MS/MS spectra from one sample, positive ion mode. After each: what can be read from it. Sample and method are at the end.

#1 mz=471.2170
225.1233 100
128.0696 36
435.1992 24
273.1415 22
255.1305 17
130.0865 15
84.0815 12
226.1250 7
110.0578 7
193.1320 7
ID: Assigned ions: 225.1233 C11H17N2O3+, 130.0865 C6H12NO2+, 128.0696 C6H10NO2+. The ion is C18H35N2O12+. Estimated probability 0.98. Elutes at 15 s.

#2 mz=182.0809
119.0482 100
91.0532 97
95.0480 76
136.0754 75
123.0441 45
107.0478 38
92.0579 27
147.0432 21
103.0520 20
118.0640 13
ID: Level 3: C9H11NO3 | [M+H]+ | Tyrosine or isomer | NC(Cc1ccc(O)cc1)C(=O)O. Elutes at 25 s.

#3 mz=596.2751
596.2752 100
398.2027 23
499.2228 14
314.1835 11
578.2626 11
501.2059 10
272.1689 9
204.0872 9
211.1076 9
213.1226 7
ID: Fragment formulas: 578.2626 C33H33FN7O2+, 398.2027 C26H25FN3+, 213.1226 C10H17N2O3+, 211.1076 C10H15N2O3+. Best formula C33H34FN7O3 as [M+H]+; not identified further. Elutes at 24 s.

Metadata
Source: Mus musculus
Mass spectrometer: impact
Genotype: ApoE knockout
Material: feces
Data set: ApoE-Knockout Mice Hypoxia Antibiotics
